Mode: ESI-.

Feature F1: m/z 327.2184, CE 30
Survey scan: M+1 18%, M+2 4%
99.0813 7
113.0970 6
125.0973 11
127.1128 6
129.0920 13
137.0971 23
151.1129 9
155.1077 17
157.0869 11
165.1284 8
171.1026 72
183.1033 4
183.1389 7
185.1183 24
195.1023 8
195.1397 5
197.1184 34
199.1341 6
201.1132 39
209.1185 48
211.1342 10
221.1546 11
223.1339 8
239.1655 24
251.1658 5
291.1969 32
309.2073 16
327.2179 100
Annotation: Composition C18H31O5-; not identified further. Retention time: 0.9 min.
Peaks: 99.0813 C6H11O-; 113.0970 C7H13O-; 125.0973 C8H13O-; 127.1128 C8H15O-; 129.0920 C7H13O2-; 137.0971 C9H13O-; 151.1129 C10H15O-; 155.1077 C9H15O2-; 157.0869 C8H13O3-; 165.1284 C11H17O-; 171.1026 C9H15O3-; 183.1033 C10H15O3-; 183.1389 C11H19O2-; 185.1183 C10H17O3-; 195.1023 C11H15O3-; 195.1397 C12H19O2-; 197.1184 C11H17O3-; 199.1341 C11H19O3-; 201.1132 C10H17O4-; 209.1185 C12H17O3-; 211.1342 C12H19O3-; 221.1546 C14H21O2-; 223.1339 C13H19O3-; 239.1655 C14H23O3- loss of C4H8O2; 251.1658 C15H23O3- loss of C3H8O2; 291.1969 C18H27O3- loss of 2 H2O; 309.2073 C18H29O4- loss of H2O; 327.2179 C18H31O5- (precursor)

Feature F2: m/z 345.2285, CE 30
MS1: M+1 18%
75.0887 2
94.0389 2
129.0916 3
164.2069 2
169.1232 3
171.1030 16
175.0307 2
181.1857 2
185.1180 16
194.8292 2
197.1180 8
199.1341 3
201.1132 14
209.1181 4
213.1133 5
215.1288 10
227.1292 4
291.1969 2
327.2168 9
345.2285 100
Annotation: Likely formula C18H34O6 ([M-H]-, ion C18H33O6-). Likely class: Fatty Acyls. Retention time: 0.9 min.
Chance of each structure for C18H34O6 [M-H]-: 0.11 CCCCCC(O)C(O)C1OC1C(O)CCCCCCCC(=O)O; 0.89 other
Peaks: 129.0916 C7H13O2-; 169.1232 C10H17O2-; 171.1030 C9H15O3-; 185.1180 C10H17O3-; 197.1180 C11H17O3-; 199.1341 C11H19O3-; 201.1132 C10H17O4-; 213.1133 C11H17O4-; 215.1288 C11H19O4-; 227.1292 C12H19O4-; 291.1969 C18H27O3- loss of 3 H2O; 327.2168 C18H31O5- loss of H2O; 345.2285 C18H33O6- (precursor)

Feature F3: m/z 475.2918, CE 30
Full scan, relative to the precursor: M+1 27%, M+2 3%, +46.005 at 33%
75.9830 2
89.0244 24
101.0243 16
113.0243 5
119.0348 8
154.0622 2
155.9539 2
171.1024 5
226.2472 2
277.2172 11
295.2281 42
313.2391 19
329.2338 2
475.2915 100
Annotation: Likely formula C24H44O9 ([M-H]-, ion C24H43O9-). Likely class: Fatty Acyls. Retention time: 0.9 min.
Chance of each structure for C24H44O9 [M-H]-: 0.07 CCCCCC=CCC(OC1OC(CO)C(O)C(O)C1O)C(O)CCCCCCCC(=O)O (in silico); 0.03 CCCCCC=CCC(O)C(CCCCCCCC(=O)O)OC1OC(CO)C(O)C(O)C1O (in silico); 0.90 other
Peaks: 89.0244 C3H5O3-; 101.0243 C4H5O3-; 113.0243 C5H5O3-; 119.0348 C4H7O4-; 171.1024 C9H15O3-; 277.2172 C18H29O2-; 295.2281 C18H31O3-; 313.2391 C18H33O4-; 329.2338 C18H33O5-; 475.2915 C24H43O9- (precursor)

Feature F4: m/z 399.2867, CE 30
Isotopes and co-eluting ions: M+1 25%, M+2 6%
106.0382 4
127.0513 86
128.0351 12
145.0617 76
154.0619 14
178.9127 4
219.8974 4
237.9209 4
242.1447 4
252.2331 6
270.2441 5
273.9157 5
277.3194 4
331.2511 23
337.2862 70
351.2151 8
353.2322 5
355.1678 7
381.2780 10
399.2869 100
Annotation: Likely formula C21H40N2O5 ([M-H]-, ion C21H39N2O5-). Likely class: Carboxylic acids and derivatives. Retention time: 0.9 min.
Chance of each structure for C21H40N2O5 [M-H]-: 0.05 NC(=O)CCC(NC(=O)CCCCCCCCCCCCCCCO)C(=O)O (in silico); 0.04 CCCCCCCCC(O)CCCCCCC(=O)NC(CCC(N)=O)C(=O)O (in silico); 0.03 CCCCCCC(O)CCCCCCCCC(=O)NC(CCC(N)=O)C(=O)O (in silico); 0.88 other
Peaks: 127.0513 C5H7N2O2-; 128.0351 C5H6NO3-; 145.0617 C5H9N2O3-; 252.2331 C16H30NO-; 270.2441 C16H32NO2-; 337.2862 C20H37N2O2- loss of CH2O3; 353.2322 C20H33O5- loss of CH6N2; 381.2780 C21H37N2O4- loss of H2O; 399.2869 C21H39N2O5- (precursor)

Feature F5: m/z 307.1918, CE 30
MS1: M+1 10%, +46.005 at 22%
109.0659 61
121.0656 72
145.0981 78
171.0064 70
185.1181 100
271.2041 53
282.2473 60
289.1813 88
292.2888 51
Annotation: Composition C18H27O4-; not identified further. Retention time: 0.9 min.
Chance of each structure for C18H28O4 [M-H]-: 0.20 CC=C1C(=O)C=CC1CCC(O)CCCCCCCC(=O)O; 0.07 9-A1-PhytoP, CCC1C=CC(=O)C1C=CC(O)CCCCCCCC(=O)O; 0.73 other
Peaks: 109.0659 C7H9O-; 121.0656 C8H9O-; 185.1181 C10H17O3-; 289.1813 C18H25O3- loss of H2O

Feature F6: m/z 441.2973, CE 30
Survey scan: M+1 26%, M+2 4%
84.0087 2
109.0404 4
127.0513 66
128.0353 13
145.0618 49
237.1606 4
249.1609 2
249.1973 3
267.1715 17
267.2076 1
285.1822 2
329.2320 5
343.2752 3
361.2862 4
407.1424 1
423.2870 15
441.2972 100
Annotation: Likely formula C23H42N2O6 ([M-H]-, ion C23H41N2O6-). Likely class: Carboxylic acids and derivatives. Retention time: 0.9 min.
Peaks: 109.0404 C5H5N2O-; 127.0513 C5H7N2O2-; 128.0353 C5H6NO3-; 145.0618 C5H9N2O3-; 237.1606 C13H21N2O2-; 249.1973 C15H25N2O-; 267.1715 C14H23N2O3-; 329.2320 C18H33O5-; 361.2862 C22H37N2O2- loss of CH4O4; 423.2870 C23H39N2O5- loss of H2O; 441.2972 C23H41N2O6- (precursor)

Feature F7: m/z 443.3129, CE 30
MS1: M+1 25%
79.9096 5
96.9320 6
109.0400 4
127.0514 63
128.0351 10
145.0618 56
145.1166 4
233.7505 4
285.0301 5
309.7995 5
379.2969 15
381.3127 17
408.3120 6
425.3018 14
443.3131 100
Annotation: Level 3: related to the [M-H]- ion of Gln-DCA, CC(CCC(=O)NC(CCC(N)=O)C(=O)O)C1CCC2C3CCC4CC(O)CCC4(C)C3CC(O)C12C, with -C6H4 (-76.0313 Da). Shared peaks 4, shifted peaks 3. Likely C23H44N2O6, observed as [M-H]-. The formula is firmer than the structure. Retention time: 1.0 min.
Peaks: 109.0400 C5H5N2O-; 127.0514 C5H7N2O2-; 128.0351 C5H6NO3-; 145.0618 C5H9N2O3-; 379.2969 C22H39N2O3- loss of CH2O2 + H2O; 381.3127 C22H41N2O3- loss of CH2O3; 425.3018 C23H41N2O5- loss of H2O; 443.3131 C23H43N2O6- (precursor)

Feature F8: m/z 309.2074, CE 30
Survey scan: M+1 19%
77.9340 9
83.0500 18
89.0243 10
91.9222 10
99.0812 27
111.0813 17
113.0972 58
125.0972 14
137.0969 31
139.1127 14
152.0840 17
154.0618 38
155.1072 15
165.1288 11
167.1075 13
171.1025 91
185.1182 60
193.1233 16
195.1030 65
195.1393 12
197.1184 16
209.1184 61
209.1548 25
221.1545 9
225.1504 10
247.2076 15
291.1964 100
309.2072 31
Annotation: Composition C18H29O4-; not identified further. Retention time: 1.1 min.
Peaks: 83.0500 C5H7O-; 89.0243 C3H5O3-; 99.0812 C6H11O-; 111.0813 C7H11O-; 113.0972 C7H13O-; 125.0972 C8H13O-; 137.0969 C9H13O-; 139.1127 C9H15O-; 152.0840 C9H12O2-•; 155.1072 C9H15O2-; 165.1288 C11H17O-; 167.1075 C10H15O2-; 171.1025 C9H15O3-; 185.1182 C10H17O3-; 193.1233 C12H17O2-; 195.1030 C11H15O3-; 195.1393 C12H19O2-; 197.1184 C11H17O3-; 209.1184 C12H17O3-; 209.1548 C13H21O2-; 221.1545 C14H21O2- loss of C4H8O2; 225.1504 C13H21O3- loss of C5H8O; 247.2076 C17H27O- loss of CH2O3; 291.1964 C18H27O3- loss of H2O; 309.2072 C18H29O4- (precursor)

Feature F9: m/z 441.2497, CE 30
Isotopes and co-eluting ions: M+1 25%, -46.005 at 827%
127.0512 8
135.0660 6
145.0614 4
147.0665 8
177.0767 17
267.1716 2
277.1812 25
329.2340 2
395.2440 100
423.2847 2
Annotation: Composition C23H37O8-; not identified further. Likely class: Fatty Acyls. Retention time: 1.1 min.
Peaks: 135.0660 C5H11O4-; 147.0665 C6H11O4-; 177.0767 C7H13O5-; 277.1812 C17H25O3-; 395.2440 C22H35O6- loss of CH2O2

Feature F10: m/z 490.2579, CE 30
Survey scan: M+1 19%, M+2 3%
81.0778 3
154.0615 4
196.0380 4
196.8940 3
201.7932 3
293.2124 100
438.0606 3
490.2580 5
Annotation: Composition C23H41NO8P-; not identified further. Likely class: Glycerophospholipids. Retention time: 1.1 min.
Peaks: 196.0380 C5H11NO5P-; 293.2124 C18H29O3-; 490.2580 C23H41NO8P- (precursor)

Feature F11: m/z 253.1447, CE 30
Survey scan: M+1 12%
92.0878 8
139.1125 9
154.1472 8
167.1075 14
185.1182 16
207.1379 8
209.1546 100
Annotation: Composition C14H21O4-; not identified further. Retention time: 1.1 min.
Peaks: 139.1125 C9H15O-; 167.1075 C10H15O2- loss of C4H6O2; 185.1182 C10H17O3- loss of C4H4O; 209.1546 C13H21O2- loss of CO2

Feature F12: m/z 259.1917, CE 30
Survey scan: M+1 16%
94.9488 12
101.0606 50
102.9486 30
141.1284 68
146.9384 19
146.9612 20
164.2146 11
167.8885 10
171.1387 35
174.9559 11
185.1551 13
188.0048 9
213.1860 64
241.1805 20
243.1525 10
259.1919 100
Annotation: Composition C14H27O4-; not identified further. Likely class: Fatty Acyls. Retention time: 1.1 min.
Peaks: 101.0606 C5H9O2-; 141.1284 C9H17O-; 171.1387 C10H19O2- loss of C4H8O2; 185.1551 C11H21O2- loss of C3H6O2; 213.1860 C13H25O2- loss of CH2O2; 241.1805 C14H25O3- loss of H2O; 259.1919 C14H27O4- (precursor)

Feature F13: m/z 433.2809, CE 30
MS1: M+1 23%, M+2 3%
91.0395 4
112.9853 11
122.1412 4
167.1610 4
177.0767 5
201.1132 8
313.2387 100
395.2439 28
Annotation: Composition C22H41O8-; not identified further. Likely class: Fatty Acyls. Retention time: 1.2 min.
Peaks: 91.0395 C3H7O3-; 177.0767 C7H13O5-; 201.1132 C10H17O4-; 313.2387 C18H33O4-

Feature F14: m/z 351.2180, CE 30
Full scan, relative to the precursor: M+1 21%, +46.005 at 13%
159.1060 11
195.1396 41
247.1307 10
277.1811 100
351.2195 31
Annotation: Composition C20H31O5-; not identified further. Retention time: 1.2 min.
Peaks: 195.1396 C12H19O2-; 277.1811 C17H25O3- loss of C3H6O2; 351.2195 C20H31O5- (precursor)

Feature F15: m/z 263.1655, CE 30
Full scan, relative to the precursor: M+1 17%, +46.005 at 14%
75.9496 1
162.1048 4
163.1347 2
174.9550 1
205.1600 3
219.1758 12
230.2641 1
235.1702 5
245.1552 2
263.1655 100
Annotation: Likely formula C16H24O3 ([M-H]-, ion C16H23O3-). Retention time: 1.2 min.
Chance of each structure for C16H24O3 [M-H]-: 0.19 2-(3,5-ditert-butyl-4-hydroxyphenyl)acetic acid, CC(C)(C)c1cc(CC(=O)O)cc(C(C)(C)C)c1O; 0.81 other
Peaks: 162.1048 C11H14O-•; 163.1347 C8H19O3-; 205.1600 C14H21O- loss of C2H2O2; 219.1758 C15H23O- loss of CO2; 235.1702 C15H23O2- loss of CO; 245.1552 C16H21O2- loss of H2O; 263.1655 C16H23O3- (precursor)

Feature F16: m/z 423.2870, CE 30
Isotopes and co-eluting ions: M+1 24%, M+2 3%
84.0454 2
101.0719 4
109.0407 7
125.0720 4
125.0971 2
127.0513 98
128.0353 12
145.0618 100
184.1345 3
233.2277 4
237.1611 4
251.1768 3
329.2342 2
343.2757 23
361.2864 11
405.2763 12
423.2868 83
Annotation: Composition C23H39N2O5-; not identified further. Likely class: Carboxylic acids and derivatives. Retention time: 1.3 min.
Peaks: 109.0407 C5H5N2O-; 125.0720 C6H9N2O-; 127.0513 C5H7N2O2-; 128.0353 C5H6NO3-; 145.0618 C5H9N2O3-; 233.2277 C17H29-; 237.1611 C13H21N2O2-; 343.2757 C22H35N2O- loss of CH4O4; 361.2864 C22H37N2O2- loss of CH2O3; 405.2763 C23H37N2O4- loss of H2O; 423.2868 C23H39N2O5- (precursor)

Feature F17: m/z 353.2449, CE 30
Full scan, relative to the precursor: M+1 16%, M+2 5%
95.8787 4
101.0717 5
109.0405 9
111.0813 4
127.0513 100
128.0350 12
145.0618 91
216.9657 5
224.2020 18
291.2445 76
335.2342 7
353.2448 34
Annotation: Composition C19H33N2O4-; not identified further. Likely class: Carboxylic acids and derivatives. May be an in-source fragment. Retention time: 1.3 min.
Peaks: 101.0717 C4H9N2O-; 109.0405 C5H5N2O-; 111.0813 C7H11O-; 127.0513 C5H7N2O2-; 128.0350 C5H6NO3-; 145.0618 C5H9N2O3-; 224.2020 C14H26NO-; 291.2445 C18H31N2O- loss of CH2O3; 335.2342 C19H31N2O3- loss of H2O; 353.2448 C19H33N2O4- (precursor)

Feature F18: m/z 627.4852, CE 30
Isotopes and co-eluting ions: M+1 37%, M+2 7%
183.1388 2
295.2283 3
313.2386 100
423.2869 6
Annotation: Composition C36H67O8-; not identified further. Retention time: 1.4 min.
Peaks: 313.2386 C18H33O4-

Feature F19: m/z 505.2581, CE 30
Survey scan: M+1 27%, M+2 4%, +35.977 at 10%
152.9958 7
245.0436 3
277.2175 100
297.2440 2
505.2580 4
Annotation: Fragments are those of a lysophosphatidylglycerol. Mass fits LPG 18:3, C24H43O9P, as [M-H]-. Double-bond position and branching are not determined. Retention time: 1.4 min.
Peaks: 152.9958 C3H6O5P-; 277.2175 C18H29O2-; 505.2580 C24H42O9P- (precursor)

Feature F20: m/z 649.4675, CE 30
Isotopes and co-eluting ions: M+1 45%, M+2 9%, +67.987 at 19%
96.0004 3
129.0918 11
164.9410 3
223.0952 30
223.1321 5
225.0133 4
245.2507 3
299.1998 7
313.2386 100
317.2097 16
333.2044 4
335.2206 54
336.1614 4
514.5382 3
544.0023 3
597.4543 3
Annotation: Composition C36H66NaO8-; not identified further. Another ion of the same compound would help confirm this. Retention time: 1.4 min.
Peaks: 129.0918 C7H13O2-; 223.0952 C10H16NaO4-; 223.1321 C11H20NaO3-; 299.1998 C18H28NaO2-; 313.2386 C18H33O4-; 317.2097 C18H30NaO3-; 333.2044 C18H30NaO4-; 335.2206 C18H32NaO4-

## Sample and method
Sample origin: Helicoverpa armigera
Acquired on: Thermo Fusion Tribrid Orbitrap
Study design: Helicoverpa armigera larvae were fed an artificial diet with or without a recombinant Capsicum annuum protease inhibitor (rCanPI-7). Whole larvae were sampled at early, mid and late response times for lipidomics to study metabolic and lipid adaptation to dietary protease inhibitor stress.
Sample: time: mid response (12-24 h); treatment: artificial diet (control); method: negative mode; medium: artificial diet; material: whole larvae
Dataset: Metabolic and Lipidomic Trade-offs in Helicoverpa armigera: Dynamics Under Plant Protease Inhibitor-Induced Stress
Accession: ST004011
